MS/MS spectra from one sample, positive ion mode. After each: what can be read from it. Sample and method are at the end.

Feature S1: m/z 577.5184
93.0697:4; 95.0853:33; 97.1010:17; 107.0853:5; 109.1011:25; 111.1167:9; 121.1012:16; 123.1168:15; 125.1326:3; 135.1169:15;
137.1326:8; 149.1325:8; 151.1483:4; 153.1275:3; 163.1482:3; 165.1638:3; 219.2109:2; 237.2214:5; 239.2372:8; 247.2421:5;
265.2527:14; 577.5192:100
Ion formula C37H69O4+; adduct and structure open. Likely class: Glycerolipids. Elutes at 1009 s.

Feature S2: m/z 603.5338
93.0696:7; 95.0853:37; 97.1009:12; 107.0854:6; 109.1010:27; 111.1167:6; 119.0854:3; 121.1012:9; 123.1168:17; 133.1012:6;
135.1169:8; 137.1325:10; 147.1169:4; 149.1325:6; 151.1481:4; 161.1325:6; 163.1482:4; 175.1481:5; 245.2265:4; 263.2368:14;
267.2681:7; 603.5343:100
Ion C39H71O4+, likely [M+H-H2O]+ of C39H72O5; structure open. Likely class: Glycerolipids. Elutes at 1029 s.

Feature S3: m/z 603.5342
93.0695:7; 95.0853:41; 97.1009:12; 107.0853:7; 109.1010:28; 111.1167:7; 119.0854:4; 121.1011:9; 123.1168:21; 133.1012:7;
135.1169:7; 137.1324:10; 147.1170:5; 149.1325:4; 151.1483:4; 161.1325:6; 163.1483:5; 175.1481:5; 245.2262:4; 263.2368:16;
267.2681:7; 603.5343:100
Peaks explained: 263.2368 C18H31O+, 123.1168 C9H15+, 109.1010 C8H13+, 95.0853 C7H11+. Ion C39H71O4+, likely [M+H-H2O]+ of C39H72O5; structure open. Likely class: Glycerolipids. Elutes at 1039 s.

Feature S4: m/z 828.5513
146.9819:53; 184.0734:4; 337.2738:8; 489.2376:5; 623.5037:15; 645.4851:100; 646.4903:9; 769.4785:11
Peaks explained: 769.4785 C43H71NaO8P+, 623.5037 C41H67O4+, 337.2738 C21H37O3+, 146.9819 C2H5NaO4P+. Ion C46H80NNaO8P+, likely [M+Na]+ of C46H80NO8P; structure open. Likely class: Glycerophospholipids. Elutes at 1040 s.

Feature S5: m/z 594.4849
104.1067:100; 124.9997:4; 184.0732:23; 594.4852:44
Ion formula C32H69NO6P+; adduct and structure open. Likely class: Glycerophospholipids. Elutes at 1041 s.

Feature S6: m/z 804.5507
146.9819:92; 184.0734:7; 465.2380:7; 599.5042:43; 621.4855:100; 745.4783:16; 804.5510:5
Ion C44H80NNaO8P+, likely [M+Na]+ of C44H80NO8P; structure open. Likely class: Glycerophospholipids. Elutes at 1067 s.

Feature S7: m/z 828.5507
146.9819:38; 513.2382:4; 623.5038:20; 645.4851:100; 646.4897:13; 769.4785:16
Fragment formulas: 769.4785 C43H71NaO8P+, 623.5038 C41H67O4+, 513.2382 C27H39NaO6P+, 146.9819 C2H5NaO4P+. Ion C46H80NNaO8P+, likely [M+Na]+ of C46H80NO8P; structure open. Likely class: Glycerophospholipids. Elutes at 1094 s.

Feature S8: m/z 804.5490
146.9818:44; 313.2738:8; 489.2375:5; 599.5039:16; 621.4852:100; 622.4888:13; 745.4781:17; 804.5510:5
Ion C44H80NNaO8P+, likely [M+Na]+ of C44H80NO8P; structure open. Likely class: Glycerophospholipids. Elutes at 1122 s.

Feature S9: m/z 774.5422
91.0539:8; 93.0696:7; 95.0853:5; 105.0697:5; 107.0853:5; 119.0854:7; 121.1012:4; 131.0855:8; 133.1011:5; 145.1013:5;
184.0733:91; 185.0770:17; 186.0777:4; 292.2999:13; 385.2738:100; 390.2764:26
Fragment formulas: 385.2738 C25H37O3+, 184.0733 C5H15NO4P+. Ion formula C45H77NO7P+; adduct and structure open. Likely class: Glycerophospholipids. Elutes at 1194 s.

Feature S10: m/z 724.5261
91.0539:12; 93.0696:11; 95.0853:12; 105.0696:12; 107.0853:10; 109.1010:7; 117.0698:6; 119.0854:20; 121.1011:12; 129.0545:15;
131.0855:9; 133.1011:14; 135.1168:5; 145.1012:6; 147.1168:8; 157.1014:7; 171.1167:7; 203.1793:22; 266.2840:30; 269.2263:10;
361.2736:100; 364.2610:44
Peaks explained: 364.2610 C18H39NO4P+, 361.2736 C23H37O3+, 266.2840 C18H36N+, 203.1793 C15H23+, 129.0545 C6H9O3+, 119.0854 C9H11+. Ion formula C41H75NO7P+; adduct and structure open. Elutes at 1220 s.

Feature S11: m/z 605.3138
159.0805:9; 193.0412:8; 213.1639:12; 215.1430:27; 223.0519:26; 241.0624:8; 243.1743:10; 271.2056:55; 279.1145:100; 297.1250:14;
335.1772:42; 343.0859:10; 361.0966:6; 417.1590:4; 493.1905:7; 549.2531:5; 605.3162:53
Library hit: Bis (2,4-di-tert-butylphenyl) pentaerythritol diphosphite; C33H50O6P2; [M+H]+; CC(C)(C)c1ccc(OP2OCC3(CO2)COP(Oc2ccc(C(C)(C)C)cc2C(C)(C)C)OC3)c(C(C)(C)C)c1. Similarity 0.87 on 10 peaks. Elutes at 1221 s.

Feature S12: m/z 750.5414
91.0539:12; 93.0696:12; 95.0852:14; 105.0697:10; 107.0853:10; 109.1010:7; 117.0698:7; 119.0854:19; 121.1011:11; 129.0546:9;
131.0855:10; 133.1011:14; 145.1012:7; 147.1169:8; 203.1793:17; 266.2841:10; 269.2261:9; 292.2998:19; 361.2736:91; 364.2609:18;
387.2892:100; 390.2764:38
Ion formula C43H77NO7P+; adduct and structure open. Likely class: Glycerophospholipids. Elutes at 1222 s.

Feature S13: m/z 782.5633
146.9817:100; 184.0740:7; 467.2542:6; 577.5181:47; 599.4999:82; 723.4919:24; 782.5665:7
Lipid PC 34:1 (C42H82NO8P, [M+Na]+); chains and positions are not fixed. Elutes at 1227 s.

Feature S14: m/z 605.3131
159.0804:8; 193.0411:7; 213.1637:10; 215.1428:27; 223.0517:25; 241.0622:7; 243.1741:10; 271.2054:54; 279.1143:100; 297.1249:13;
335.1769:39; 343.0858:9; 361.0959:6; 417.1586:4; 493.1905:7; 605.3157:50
Fragments: 335.1769 C19H28O3P+, 279.1143 C15H20O3P+, 271.2054 C19H27O+, 215.1428 C15H19O+. [M+H]+, C33H50O6P2, C(C)(C)(C)c1cc(C(C)(C)C)ccc1OP1OCC2(CO1)COP(Oc1ccc(C(C)(C)C)cc1C(C)(C)C)OC2, Bis (2,4-di-tert-butylphenyl) pentaerythritol diphosphite [level 2]. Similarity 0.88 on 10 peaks. Elutes at 1231 s.

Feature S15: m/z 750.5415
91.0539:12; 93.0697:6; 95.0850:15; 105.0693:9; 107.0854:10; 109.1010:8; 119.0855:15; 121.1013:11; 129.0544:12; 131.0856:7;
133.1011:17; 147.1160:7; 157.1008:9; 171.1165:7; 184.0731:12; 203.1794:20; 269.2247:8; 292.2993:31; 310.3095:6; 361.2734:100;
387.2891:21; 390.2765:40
Peaks explained: 390.2765 C20H41NO4P+, 361.2734 C23H37O3+. Ion formula C43H77NO7P+; adduct and structure open. Elutes at 1232 s.

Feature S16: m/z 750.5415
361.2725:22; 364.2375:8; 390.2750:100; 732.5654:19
Peaks explained: 390.2750 C20H41NO4P+, 361.2725 C23H37O3+. Ion C43H77NO7P+, likely [M+H]+ of C43H76NO7P; structure open. Elutes at 1232 s.

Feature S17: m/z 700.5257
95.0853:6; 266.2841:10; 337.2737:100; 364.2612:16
Fragment formulas: 364.2612 C18H39NO4P+, 337.2737 C21H37O3+, 266.2841 C18H36N+, 95.0853 C7H11+. C39H74NO7P, seen as [M+H]+: PE O-34:3. Only the total of carbons and double bonds is known. (ether phosphatidylethanolamine). Elutes at 1236 s.

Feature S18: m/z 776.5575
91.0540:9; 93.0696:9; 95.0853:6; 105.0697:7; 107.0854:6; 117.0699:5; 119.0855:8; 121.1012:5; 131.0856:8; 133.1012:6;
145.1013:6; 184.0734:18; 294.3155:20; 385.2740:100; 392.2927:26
Ion formula C45H79NO7P+; adduct and structure open. Likely class: Glycerophospholipids. Elutes at 1291 s.

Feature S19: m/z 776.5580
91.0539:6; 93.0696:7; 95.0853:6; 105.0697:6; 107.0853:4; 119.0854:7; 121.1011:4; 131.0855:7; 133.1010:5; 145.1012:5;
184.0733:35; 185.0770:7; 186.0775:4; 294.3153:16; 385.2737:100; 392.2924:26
Fragment formulas: 392.2924 C20H43NO4P+, 385.2737 C25H37O3+, 184.0733 C5H15NO4P+. Ion formula C45H79NO7P+; adduct and structure open. Likely class: Glycerophospholipids. Elutes at 1299 s.

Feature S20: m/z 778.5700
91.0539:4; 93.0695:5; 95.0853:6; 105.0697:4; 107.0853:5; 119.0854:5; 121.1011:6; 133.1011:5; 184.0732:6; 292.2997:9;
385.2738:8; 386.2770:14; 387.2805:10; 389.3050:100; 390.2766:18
Ion formula C45H81NO7P+; adduct and structure open. Likely class: Glycerophospholipids. Elutes at 1300 s.

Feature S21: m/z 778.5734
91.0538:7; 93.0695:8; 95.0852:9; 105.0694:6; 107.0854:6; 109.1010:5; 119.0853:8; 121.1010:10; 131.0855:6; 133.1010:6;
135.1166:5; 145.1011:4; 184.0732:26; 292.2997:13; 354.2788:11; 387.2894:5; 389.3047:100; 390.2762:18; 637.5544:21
Fragments: 390.2762 C20H41NO4P+, 389.3047 C25H41O3+, 184.0732 C5H15NO4P+. Ion formula C45H81NO7P+; adduct and structure open. Likely class: Glycerophospholipids. Elutes at 1309 s.

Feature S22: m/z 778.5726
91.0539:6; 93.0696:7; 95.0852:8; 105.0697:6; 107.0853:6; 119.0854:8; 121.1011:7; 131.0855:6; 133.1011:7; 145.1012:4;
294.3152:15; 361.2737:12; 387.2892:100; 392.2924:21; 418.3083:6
Ion formula C45H81NO7P+; adduct and structure open. Elutes at 1318 s.

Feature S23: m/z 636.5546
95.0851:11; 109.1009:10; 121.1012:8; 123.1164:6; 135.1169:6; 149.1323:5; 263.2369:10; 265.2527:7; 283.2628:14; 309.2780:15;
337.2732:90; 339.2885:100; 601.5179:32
Lipid: DG 18:1_18:2 (C39H70O5, [M+NH4]+). Elutes at 1350 s.

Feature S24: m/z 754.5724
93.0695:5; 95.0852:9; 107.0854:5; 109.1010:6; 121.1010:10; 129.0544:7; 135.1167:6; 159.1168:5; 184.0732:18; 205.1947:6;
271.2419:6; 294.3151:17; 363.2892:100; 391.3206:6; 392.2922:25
Ion formula C43H81NO7P+; adduct and structure open. Likely class: Glycerophospholipids. Elutes at 1357 s.

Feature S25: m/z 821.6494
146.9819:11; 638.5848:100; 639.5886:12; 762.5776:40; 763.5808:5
Main product ions: 762.5776 C43H82NNaO6P+, 146.9819 C2H5NaO4P+. Ion C46H91N2NaO6P+, likely [M+Na]+ of C46H91N2O6P; structure open. Likely class: Sphingolipids. Elutes at 1359 s.

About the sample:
Sample origin: Homo sapiens
Instrument: LTQ Velos ETD
Material: blood plasma
Method: LC-MS/MS lipidomics, positive mode
Project: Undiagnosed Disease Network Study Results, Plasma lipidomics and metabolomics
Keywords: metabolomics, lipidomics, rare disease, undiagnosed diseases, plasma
